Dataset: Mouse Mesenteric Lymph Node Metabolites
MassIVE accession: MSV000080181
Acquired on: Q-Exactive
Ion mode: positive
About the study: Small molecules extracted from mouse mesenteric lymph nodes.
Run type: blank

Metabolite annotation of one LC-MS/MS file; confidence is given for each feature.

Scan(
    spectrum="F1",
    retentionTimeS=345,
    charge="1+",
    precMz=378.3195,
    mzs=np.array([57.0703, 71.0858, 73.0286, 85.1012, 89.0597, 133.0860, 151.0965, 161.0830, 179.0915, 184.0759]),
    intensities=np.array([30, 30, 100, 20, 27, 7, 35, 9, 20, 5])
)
Likely formula C20H40O5 ([M+NH4]+, ion C20H44NO5+). Estimated probability 0.97.
Possible structures for C20H40O5 [M+NH4]+ (probability): CCCCCCCCCCCCCOCCOCCOCCOC=O (in silico) 0.17; something else 0.83
Peak formulas, by exact mass: 57.0703: C4H9+; 71.0858: C5H11+; 73.0286: C3H5O2+; 85.1012: C6H13+; 151.0965: C6H15O4+; 179.0915: C7H15O5+ loss of C13H29N

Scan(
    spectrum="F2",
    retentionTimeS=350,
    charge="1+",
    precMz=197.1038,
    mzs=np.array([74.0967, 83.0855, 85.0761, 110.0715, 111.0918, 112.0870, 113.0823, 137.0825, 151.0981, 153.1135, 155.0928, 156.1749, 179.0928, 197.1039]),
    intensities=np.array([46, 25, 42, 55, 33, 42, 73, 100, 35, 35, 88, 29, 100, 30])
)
Likely formula C8H12N4O2 ([M+H]+, ion C8H13N4O2+). Estimated probability 0.93.
Peak formulas, by exact mass: 83.0855: C6H11+ loss of C2H2N4O2; 85.0761: C4H9N2+ loss of C4H4N2O2; 110.0715: C5H8N3+ loss of C3H5NO2; 111.0918: C6H11N2+ loss of C2H2N2O2; 112.0870: C5H10N3+ loss of C3H3NO2; 113.0823: C4H9N4+ loss of C4H4O2; 137.0825: C6H9N4+ loss of C2H4O2; 151.0981: C7H11N4+ loss of CH2O2; 153.1135: C7H13N4+ loss of CO2; 155.0928: C6H11N4O+ loss of C2H2O; 179.0928: C8H11N4O+ loss of H2O; 197.1039: C8H13N4O2+ precursor

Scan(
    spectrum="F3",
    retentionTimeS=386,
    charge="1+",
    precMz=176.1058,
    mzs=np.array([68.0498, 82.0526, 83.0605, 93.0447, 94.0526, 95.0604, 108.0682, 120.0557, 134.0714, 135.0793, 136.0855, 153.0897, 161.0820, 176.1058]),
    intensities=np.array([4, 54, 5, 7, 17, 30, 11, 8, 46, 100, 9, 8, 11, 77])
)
Composition C9H15NNaO+; not identified further. Another ion of the same compound would help confirm this. Estimated probability 0.96.
Peak formulas, by exact mass: 68.0498: C4H6N+ loss of C5H9NaO; 176.1058: C9H15NNaO+ precursor

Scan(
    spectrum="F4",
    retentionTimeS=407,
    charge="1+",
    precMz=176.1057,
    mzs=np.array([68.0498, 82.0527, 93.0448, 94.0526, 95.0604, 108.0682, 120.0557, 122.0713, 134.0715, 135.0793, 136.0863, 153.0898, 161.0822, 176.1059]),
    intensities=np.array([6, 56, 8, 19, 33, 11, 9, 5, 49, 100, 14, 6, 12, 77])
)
Composition C9H15NNaO+; not identified further. Another ion of the same compound would help confirm this. Estimated probability 0.96.
Peak formulas, by exact mass: 68.0498: C4H6N+ loss of C5H9NaO; 176.1059: C9H15NNaO+ precursor

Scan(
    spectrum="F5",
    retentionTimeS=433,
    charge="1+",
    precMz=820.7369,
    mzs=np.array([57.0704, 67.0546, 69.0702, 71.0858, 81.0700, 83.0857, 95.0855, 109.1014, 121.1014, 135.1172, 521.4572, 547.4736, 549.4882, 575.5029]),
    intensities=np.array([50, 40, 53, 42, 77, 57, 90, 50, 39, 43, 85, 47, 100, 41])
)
Composition C51H98NO6+; not identified further. Likely class: Glycerolipids. Estimated probability 1.00.
Peak formulas, by exact mass: 57.0704: C4H9+; 67.0546: C5H7+; 69.0702: C5H9+; 71.0858: C5H11+; 81.0700: C6H9+; 83.0857: C6H11+; 95.0855: C7H11+; 109.1014: C8H13+; 121.1014: C9H13+; 135.1172: C10H15+; 521.4572: C33H61O4+; 547.4736: C35H63O4+; 549.4882: C35H65O4+; 575.5029: C37H67O4+

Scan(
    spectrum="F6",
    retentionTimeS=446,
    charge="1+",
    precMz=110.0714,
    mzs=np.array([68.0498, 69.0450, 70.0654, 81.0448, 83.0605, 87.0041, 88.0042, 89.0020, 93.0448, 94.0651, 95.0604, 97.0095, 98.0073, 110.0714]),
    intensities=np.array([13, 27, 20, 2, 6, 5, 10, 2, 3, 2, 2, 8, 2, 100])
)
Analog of Betazole (NCCc1cc[nH]n1); mass difference -2.0157, -H2. Ion C5H8N3+, neutral C5H7N3. The formula is firmer than the structure.
Peak formulas, by exact mass: 68.0498: C4H6N+ loss of CH2N2; 69.0450: C3H5N2+ loss of C2H3N; 70.0654: C4H8N+ loss of CN2; 83.0605: C4H7N2+ loss of HCN; 93.0448: C5H5N2+ loss of NH3; 110.0714: C5H8N3+ precursor

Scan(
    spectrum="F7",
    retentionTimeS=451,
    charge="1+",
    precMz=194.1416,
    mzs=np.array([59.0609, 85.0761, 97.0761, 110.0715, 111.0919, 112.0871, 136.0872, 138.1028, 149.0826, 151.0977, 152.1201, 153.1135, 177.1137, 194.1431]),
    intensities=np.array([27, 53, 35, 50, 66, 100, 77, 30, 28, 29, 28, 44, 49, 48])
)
Composition C9H16N5+; not identified further. Estimated probability 0.99.
Peak formulas, by exact mass: 59.0609: C2H7N2+ loss of C7H9N3; 85.0761: C4H9N2+ loss of C5H7N3; 97.0761: C5H9N2+ loss of C4H7N3; 110.0715: C5H8N3+ loss of C4H8N2; 111.0919: C6H11N2+ loss of C3H5N3; 112.0871: C5H10N3+ loss of C4H6N2; 136.0872: C7H10N3+ loss of C2H6N2; 138.1028: C7H12N3+ loss of C2H4N2; 149.0826: C7H9N4+ loss of C2H7N; 151.0977: C7H11N4+ loss of C2H5N; 152.1201: C8H14N3+ loss of CH2N2; 153.1135: C7H13N4+ loss of C2H3N

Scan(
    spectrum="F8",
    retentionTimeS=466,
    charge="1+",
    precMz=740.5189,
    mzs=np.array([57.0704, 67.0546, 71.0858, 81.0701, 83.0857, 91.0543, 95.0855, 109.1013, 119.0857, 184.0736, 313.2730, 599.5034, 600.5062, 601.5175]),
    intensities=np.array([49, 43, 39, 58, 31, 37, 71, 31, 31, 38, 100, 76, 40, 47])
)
Composition C41H75NO8P+; not identified further. Likely class: Glycerophospholipids. Estimated probability 0.96.
Peak formulas, by exact mass: 57.0704: C4H9+; 67.0546: C5H7+; 71.0858: C5H11+; 81.0701: C6H9+; 83.0857: C6H11+; 91.0543: C7H7+; 95.0855: C7H11+; 109.1013: C8H13+; 119.0857: C9H11+; 184.0736: C5H15NO4P+; 313.2730: C19H37O3+; 599.5034: C39H67O4+ loss of C2H8NO4P
